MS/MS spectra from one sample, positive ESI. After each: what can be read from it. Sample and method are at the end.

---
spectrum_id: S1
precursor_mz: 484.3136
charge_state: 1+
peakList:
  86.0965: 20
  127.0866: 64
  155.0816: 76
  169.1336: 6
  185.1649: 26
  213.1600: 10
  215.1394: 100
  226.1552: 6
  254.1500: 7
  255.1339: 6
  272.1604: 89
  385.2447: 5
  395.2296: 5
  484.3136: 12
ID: Likely formula C23H41N5O6 ([M+H]+, ion C23H42N5O6+). Likely class: Polypeptides. Retention 130 s.
Peaks: 484.3136 = C23H42N5O6+ (precursor) | 395.2296 = C19H31N4O5+ (C4H11NO lost) | 385.2447 = C18H33N4O5+ (C5H9NO lost) | 272.1604 = C12H22N3O4+ | 255.1339 = C12H19N2O4+ | 254.1500 = C12H20N3O3+ | 226.1552 = C11H20N3O2+ | 215.1394 = C10H19N2O3+ | 213.1600 = C11H21N2O2+ | 185.1649 = C10H21N2O+ | 169.1336 = C9H17N2O+ | 155.0816 = C7H11N2O2+ | 127.0866 = C6H11N2O+ | 86.0965 = C5H12N+
Chance of each structure for C23H41N5O6 [M+H]+: CC(C)CC(NC(=O)C(N)C(C)C)C(=O)NCC(=O)N1CCCC1C(=O)NC(C(=O)O)C(C)C, p=0.47 | CCC(C)C(NC(=O)C(N)C(C)C)C(=O)NCC(=O)N1CCCC1C(=O)NC(C(=O)O)C(C)C (in silico), p=0.04 | CCC(C)C(N)C(=O)NC(C(=O)NCC(=O)N1CCCC1C(=O)NC(C(=O)O)C(C)C)C(C)C (in silico), p=0.04 | something else, p=0.45

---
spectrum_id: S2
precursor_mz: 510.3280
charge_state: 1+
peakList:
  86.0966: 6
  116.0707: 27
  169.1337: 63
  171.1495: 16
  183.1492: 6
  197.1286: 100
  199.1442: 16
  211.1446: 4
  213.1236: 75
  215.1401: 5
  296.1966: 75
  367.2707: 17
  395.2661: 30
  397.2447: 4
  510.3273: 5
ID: Likely formula C25H43N5O6 ([M+H]+, ion C25H44N5O6+). Likely class: Polypeptides. Retention 135 s.
Peaks: 510.3273 = C25H44N5O6+ (precursor) | 397.2447 = C19H33N4O5+ (C6H11NO lost) | 395.2661 = C20H35N4O4+ (C5H9NO2 lost) | 367.2707 = C19H35N4O3+ (C6H9NO3 lost) | 296.1966 = C15H26N3O3+ | 215.1401 = C10H19N2O3+ | 213.1236 = C10H17N2O3+ | 211.1446 = C11H19N2O2+ | 199.1442 = C10H19N2O2+ | 197.1286 = C10H17N2O2+ | 183.1492 = C10H19N2O+ | 171.1495 = C9H19N2O+ | 169.1337 = C9H17N2O+ | 116.0707 = C5H10NO2+ | 86.0966 = C5H12N+
Chance of each structure for C25H43N5O6 [M+H]+: CC(C)C(N)C(=O)NC(C(=O)NC(C(=O)N1CCCC1C(=O)N1CCCC1C(=O)O)C(C)C)C(C)C, p=0.49 | CC(C)C(N)C(=O)NC(C(=O)N1CCCC1C(=O)NC(C(=O)N1CCCC1C(=O)O)C(C)C)C(C)C, p=0.03 | something else, p=0.48

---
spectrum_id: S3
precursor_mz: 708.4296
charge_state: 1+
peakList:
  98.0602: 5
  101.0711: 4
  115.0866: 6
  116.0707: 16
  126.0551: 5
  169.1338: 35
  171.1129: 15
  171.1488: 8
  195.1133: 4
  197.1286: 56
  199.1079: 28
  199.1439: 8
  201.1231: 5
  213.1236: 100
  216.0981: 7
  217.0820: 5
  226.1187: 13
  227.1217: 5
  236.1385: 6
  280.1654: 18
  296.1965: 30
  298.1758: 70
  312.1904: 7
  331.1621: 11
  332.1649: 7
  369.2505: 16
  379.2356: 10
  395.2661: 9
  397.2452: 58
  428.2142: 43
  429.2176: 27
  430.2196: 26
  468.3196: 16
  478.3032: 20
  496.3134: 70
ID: Likely formula C34H57N7O9 ([M+H]+, ion C34H58N7O9+). Likely class: Polypeptides. Retention 135 s.
Peaks: 496.3134 = C24H42N5O6+ | 428.2142 = C18H30N5O7+ | 379.2356 = C19H31N4O4+ | 331.1621 = C13H23N4O6+ | 298.1758 = C14H24N3O4+ | 296.1965 = C15H26N3O3+ | 280.1654 = C14H22N3O3+ | 226.1187 = C10H16N3O3+ | 217.0820 = C8H13N2O5+ | 216.0981 = C8H14N3O4+ | 213.1236 = C10H17N2O3+ | 201.1231 = C9H17N2O3+ | 199.1439 = C10H19N2O2+ | 199.1079 = C9H15N2O3+ | 197.1286 = C10H17N2O2+ | 195.1133 = C10H15N2O2+ | 171.1488 = C9H19N2O+ | 171.1129 = C8H15N2O2+ | 169.1338 = C9H17N2O+ | 126.0551 = C6H8NO2+ | 116.0707 = C5H10NO2+ | 115.0866 = C5H11N2O+ | 101.0711 = C4H9N2O+ | 98.0602 = C5H8NO+
Chance of each structure for C34H57N7O9 [M+H]+: CC(C)C(NC(=O)C(NC(=O)C1CCCN1C(=O)C(N)C(C)O)C(C)C)C(=O)NC(C(=O)N1CCCC1C(=O)N1CCCC1C(=O)O)C(C)C, p=0.49 | something else, p=0.51

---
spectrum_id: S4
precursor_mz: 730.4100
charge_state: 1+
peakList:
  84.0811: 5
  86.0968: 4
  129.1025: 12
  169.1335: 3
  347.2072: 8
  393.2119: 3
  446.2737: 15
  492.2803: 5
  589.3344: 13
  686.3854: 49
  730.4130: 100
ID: Likely formula C34H57N7O9 ([M+Na]+, ion C34H57N7NaO9+). Likely class: Polypeptides. Another ion of the same compound would help confirm this. Retention 135 s.
Peaks: 730.4130 = C34H57N7NaO9+ (precursor) | 169.1335 = C9H17N2O+ | 129.1025 = C6H13N2O+ | 86.0968 = C5H12N+ | 84.0811 = C5H10N+

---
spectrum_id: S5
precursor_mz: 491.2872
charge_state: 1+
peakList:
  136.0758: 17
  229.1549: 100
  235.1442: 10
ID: Ion formula C25H39N4O6+; adduct and structure open. Likely class: Carboxylic acids and derivatives. Retention 139 s.
Peaks: 235.1442 = C13H19N2O2+ | 229.1549 = C11H21N2O3+ | 136.0758 = C8H10NO+

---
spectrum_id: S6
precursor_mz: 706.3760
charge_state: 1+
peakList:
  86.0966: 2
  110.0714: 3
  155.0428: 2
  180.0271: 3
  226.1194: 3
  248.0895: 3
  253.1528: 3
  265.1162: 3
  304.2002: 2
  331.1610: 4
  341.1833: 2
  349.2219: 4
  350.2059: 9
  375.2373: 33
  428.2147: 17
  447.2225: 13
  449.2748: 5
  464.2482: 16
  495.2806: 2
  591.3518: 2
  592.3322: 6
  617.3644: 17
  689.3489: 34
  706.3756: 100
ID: Likely formula C31H53N7O10 ([M+Na]+, ion C31H53N7NaO10+). Likely class: Carboxylic acids and derivatives. Retention 140 s.
Peaks: 706.3756 = C31H53N7NaO10+ (precursor) | 689.3489 = C31H50N6NaO10+ (NH3 lost) | 591.3518 = C29H47N6O7+ (C2H6NNaO3 lost) | 304.2002 = C15H27N3NaO2+ | 253.1528 = C11H22N2NaO3+ | 155.0428 = C4H8N2NaO3+ | 110.0714 = C5H8N3+ | 86.0966 = C5H12N+

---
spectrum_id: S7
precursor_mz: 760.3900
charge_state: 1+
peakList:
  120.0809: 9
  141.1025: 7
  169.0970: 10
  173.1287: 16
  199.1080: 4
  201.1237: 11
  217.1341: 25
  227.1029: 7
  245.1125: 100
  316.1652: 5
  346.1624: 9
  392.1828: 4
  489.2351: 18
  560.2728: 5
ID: Likely formula C36H53N7O11 ([M+H]+, ion C36H54N7O11+). Likely class: Polypeptides. Retention 142 s.
Peaks: 560.2728 = C27H38N5O8+ | 316.1652 = C17H22N3O3+ | 245.1125 = C10H17N2O5+ | 227.1029 = C10H15N2O4+ | 217.1341 = C13H17N2O+ | 201.1237 = C9H17N2O3+ | 199.1080 = C9H15N2O3+ | 173.1287 = C8H17N2O2+ | 169.0970 = C8H13N2O2+ | 141.1025 = C7H13N2O+ | 120.0809 = C8H10N+

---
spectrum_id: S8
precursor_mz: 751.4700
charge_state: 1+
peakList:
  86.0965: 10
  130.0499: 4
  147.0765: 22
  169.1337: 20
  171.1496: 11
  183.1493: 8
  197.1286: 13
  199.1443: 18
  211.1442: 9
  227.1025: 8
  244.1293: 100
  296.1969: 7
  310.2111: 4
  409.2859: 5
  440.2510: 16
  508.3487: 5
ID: Likely formula C36H62N8O9 ([M+H]+, ion C36H63N8O9+). Likely class: Carboxylic acids and derivatives. Retention 151 s.
Peaks: 440.2510 = C20H34N5O6+ | 409.2859 = C26H37N2O2+ | 296.1969 = C15H26N3O3+ | 244.1293 = C10H18N3O4+ | 227.1025 = C10H15N2O4+ | 211.1442 = C11H19N2O2+ | 199.1443 = C10H19N2O2+ | 197.1286 = C10H17N2O2+ | 183.1493 = C10H19N2O+ | 171.1496 = C9H19N2O+ | 169.1337 = C9H17N2O+ | 147.0765 = C5H11N2O3+ | 130.0499 = C5H8NO3+ | 86.0965 = C5H12N+

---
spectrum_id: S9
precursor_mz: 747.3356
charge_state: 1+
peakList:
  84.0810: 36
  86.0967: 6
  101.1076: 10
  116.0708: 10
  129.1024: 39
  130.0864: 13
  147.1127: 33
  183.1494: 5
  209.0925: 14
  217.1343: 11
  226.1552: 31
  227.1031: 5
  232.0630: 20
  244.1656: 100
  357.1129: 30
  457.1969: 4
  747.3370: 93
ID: The ion is best explained as C25H55N4O21+. Retention 169 s.
Peaks: 747.3370 = C25H55N4O21+ (precursor) | 244.1656 = C11H22N3O3+ | 232.0630 = C15H8N2O+• | 227.1031 = C10H15N2O4+ | 226.1552 = C11H20N3O2+ | 217.1343 = C13H17N2O+ | 209.0925 = C10H13N2O3+ | 183.1494 = C10H19N2O+ | 147.1127 = C6H15N2O2+ | 130.0864 = C6H12NO2+ | 129.1024 = C6H13N2O+ | 116.0708 = C5H10NO2+ | 101.1076 = C5H13N2+ | 86.0967 = C5H12N+ | 84.0810 = C5H10N+

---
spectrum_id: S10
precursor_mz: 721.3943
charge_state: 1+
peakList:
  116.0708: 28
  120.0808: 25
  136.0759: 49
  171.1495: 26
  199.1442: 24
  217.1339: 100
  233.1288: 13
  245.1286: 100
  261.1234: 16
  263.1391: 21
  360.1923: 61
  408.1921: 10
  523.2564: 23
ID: Likely formula C38H52N6O8 ([M+H]+, ion C38H53N6O8+). Retention 172 s.
Peaks: 523.2564 = C28H35N4O6+ (C10H18N2O2 lost) | 408.1921 = C23H26N3O4+ | 360.1923 = C19H26N3O4+ | 263.1391 = C14H19N2O3+ | 261.1234 = C14H17N2O3+ | 245.1286 = C14H17N2O2+ | 233.1288 = C13H17N2O2+ | 217.1339 = C13H17N2O+ | 199.1442 = C10H19N2O2+ | 171.1495 = C9H19N2O+ | 136.0759 = C8H10NO+ | 120.0808 = C8H10N+ | 116.0708 = C5H10NO2+

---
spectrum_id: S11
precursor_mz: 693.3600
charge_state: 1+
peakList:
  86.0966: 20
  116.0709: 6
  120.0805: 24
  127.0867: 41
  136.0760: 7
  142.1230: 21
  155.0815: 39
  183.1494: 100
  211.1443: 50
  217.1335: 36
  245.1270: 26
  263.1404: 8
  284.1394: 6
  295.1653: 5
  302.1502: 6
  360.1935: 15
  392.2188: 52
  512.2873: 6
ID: Likely formula C36H48N6O8 ([M+H]+, ion C36H49N6O8+). Likely class: Polypeptides. Retention 173 s.
Peaks: 512.2873 = C27H38N5O5+ (C9H11NO3 lost) | 392.2188 = C20H30N3O5+ | 302.1502 = C16H20N3O3+ | 284.1394 = C16H18N3O2+ | 263.1404 = C14H19N2O3+ | 217.1335 = C13H17N2O+ | 211.1443 = C11H19N2O2+ | 183.1494 = C10H19N2O+ | 155.0815 = C7H11N2O2+ | 142.1230 = C8H16NO+ | 136.0760 = C8H10NO+ | 127.0867 = C6H11N2O+ | 120.0805 = C8H10N+ | 116.0709 = C5H10NO2+ | 86.0966 = C5H12N+

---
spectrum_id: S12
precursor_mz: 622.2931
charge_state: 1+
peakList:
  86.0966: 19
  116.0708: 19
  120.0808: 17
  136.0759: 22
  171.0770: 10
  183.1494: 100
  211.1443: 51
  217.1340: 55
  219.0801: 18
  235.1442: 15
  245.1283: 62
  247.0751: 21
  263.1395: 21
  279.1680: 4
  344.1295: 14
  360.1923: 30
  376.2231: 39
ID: Likely formula C29H43N5O8S ([M+H]+, ion C29H44N5O8S+). Likely class: Polypeptides. Retention 176 s.
Peaks: 376.2231 = C20H30N3O4+ | 263.1395 = C14H19N2O3+ | 245.1283 = C14H17N2O2+ | 235.1442 = C13H19N2O2+ | 217.1340 = C13H17N2O+ | 211.1443 = C11H19N2O2+ | 183.1494 = C10H19N2O+ | 171.0770 = C7H11N2O3+ | 136.0759 = C8H10NO+ | 120.0808 = C8H10N+ | 116.0708 = C5H10NO2+ | 86.0966 = C5H12N+

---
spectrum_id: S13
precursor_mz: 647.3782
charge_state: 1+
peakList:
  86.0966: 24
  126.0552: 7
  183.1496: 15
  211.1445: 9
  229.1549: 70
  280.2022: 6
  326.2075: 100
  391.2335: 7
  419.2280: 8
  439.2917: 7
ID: Likely formula C32H50N6O8 ([M+H]+, ion C32H51N6O8+). Likely class: Polypeptides. Retention 177 s.
Peaks: 439.2917 = C22H39N4O5+ | 419.2280 = C21H31N4O5+ | 326.2075 = C16H28N3O4+ | 280.2022 = C15H26N3O2+ | 229.1549 = C11H21N2O3+ | 211.1445 = C11H19N2O2+ | 183.1496 = C10H19N2O+ | 126.0552 = C6H8NO2+ | 86.0966 = C5H12N+

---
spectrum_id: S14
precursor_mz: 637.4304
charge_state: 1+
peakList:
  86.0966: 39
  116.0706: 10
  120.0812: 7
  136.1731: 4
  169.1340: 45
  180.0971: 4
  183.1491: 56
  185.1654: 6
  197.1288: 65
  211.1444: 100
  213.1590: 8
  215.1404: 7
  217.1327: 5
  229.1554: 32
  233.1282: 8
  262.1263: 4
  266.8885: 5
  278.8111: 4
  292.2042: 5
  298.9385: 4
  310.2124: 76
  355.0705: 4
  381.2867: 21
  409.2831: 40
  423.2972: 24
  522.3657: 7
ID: Likely formula C32H56N6O7 ([M+H]+, ion C32H57N6O7+). Likely class: Polypeptides. Retention 177 s.
Peaks: 522.3657 = C27H48N5O5+ (C5H9NO2 lost) | 423.2972 = C22H39N4O4+ | 310.2124 = C16H28N3O3+ | 233.1282 = C13H17N2O2+ | 229.1554 = C11H21N2O3+ | 215.1404 = C10H19N2O3+ | 213.1590 = C11H21N2O2+ | 211.1444 = C11H19N2O2+ | 197.1288 = C10H17N2O2+ | 185.1654 = C10H21N2O+ | 183.1491 = C10H19N2O+ | 169.1340 = C9H17N2O+ | 120.0812 = C8H10N+ | 116.0706 = C5H10NO2+ | 86.0966 = C5H12N+

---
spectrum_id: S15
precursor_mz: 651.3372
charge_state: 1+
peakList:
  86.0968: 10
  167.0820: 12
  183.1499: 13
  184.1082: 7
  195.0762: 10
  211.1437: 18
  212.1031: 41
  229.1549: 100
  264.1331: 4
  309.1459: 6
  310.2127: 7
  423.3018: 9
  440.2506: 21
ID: Likely formula C30H46N6O10 ([M+H]+, ion C30H47N6O10+). Retention 181 s.
Peaks: 423.3018 = C27H39N2O2+ | 310.2127 = C16H28N3O3+ | 229.1549 = C11H21N2O3+ | 212.1031 = C9H14N3O3+ | 211.1437 = C11H19N2O2+ | 195.0762 = C9H11N2O3+ | 184.1082 = C8H14N3O2+ | 183.1499 = C10H19N2O+ | 167.0820 = C8H11N2O2+ | 86.0968 = C5H12N+

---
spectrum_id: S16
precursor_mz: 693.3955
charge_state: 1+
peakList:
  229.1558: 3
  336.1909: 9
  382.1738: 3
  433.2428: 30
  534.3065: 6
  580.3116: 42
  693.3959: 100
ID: Likely formula C35H54N6O7 ([M+Na]+, ion C35H54N6NaO7+). Likely class: Polypeptides. Retention 187 s.
Chance of each structure for C35H54N6O7 [M+Na]+: CC(C)CC(NC(=O)C(Cc1ccccc1)NC(=O)C1CCCN1C(=O)C1CCCN1C(=O)C(NC(=O)C(N)C(C)C)C(C)C)C(=O)O, p=0.45 | CCC(C)C(NC(=O)C(Cc1ccccc1)NC(=O)C1CCCN1C(=O)C1CCCN1C(=O)C(NC(=O)C(N)C(C)C)C(C)C)C(=O)O (in silico), p=0.05 | something else, p=0.50

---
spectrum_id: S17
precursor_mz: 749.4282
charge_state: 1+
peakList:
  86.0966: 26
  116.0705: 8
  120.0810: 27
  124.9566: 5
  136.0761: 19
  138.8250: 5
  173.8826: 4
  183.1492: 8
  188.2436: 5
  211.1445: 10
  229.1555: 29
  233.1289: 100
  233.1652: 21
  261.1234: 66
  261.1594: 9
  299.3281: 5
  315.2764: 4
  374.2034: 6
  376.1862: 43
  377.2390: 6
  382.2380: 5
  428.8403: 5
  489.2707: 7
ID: Likely formula C40H56N6O8 ([M+H]+, ion C40H57N6O8+). Likely class: Polypeptides. Retention 192 s.
Peaks: 489.2707 = C25H37N4O6+ | 382.2380 = C24H32NO3+ | 377.2390 = C16H33N4O6+ | 376.1862 = C19H26N3O5+ | 374.2034 = C15H28N5O6+ | 315.2764 = C16H35N4O2+ | 261.1594 = C15H21N2O2+ | 261.1234 = C14H17N2O3+ | 233.1652 = C14H21N2O+ | 233.1289 = C13H17N2O2+ | 229.1555 = C11H21N2O3+ | 211.1445 = C11H19N2O2+ | 183.1492 = C10H19N2O+ | 136.0761 = C8H10NO+ | 120.0810 = C8H10N+ | 116.0705 = C5H10NO2+ | 86.0966 = C5H12N+

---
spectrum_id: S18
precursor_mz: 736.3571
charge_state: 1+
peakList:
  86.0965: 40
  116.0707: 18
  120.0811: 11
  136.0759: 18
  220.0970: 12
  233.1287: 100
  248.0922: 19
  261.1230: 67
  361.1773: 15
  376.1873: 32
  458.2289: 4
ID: Likely formula C38H49N5O10 ([M+H]+, ion C38H50N5O10+). Likely class: Carboxylic acids and derivatives. Retention 206 s.
Peaks: 458.2289 = C24H32N3O6+ | 376.1873 = C19H26N3O5+ | 361.1773 = C19H25N2O5+ | 261.1230 = C14H17N2O3+ | 233.1287 = C13H17N2O2+ | 220.0970 = C12H14NO3+ | 136.0759 = C8H10NO+ | 120.0811 = C8H10N+ | 116.0707 = C5H10NO2+ | 86.0965 = C5H12N+

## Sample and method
Organism: Bacillus subtilis
MS platform: Q Exactive
Run details: medium: LB
Study: Bacilus subtilis fungus interaction II
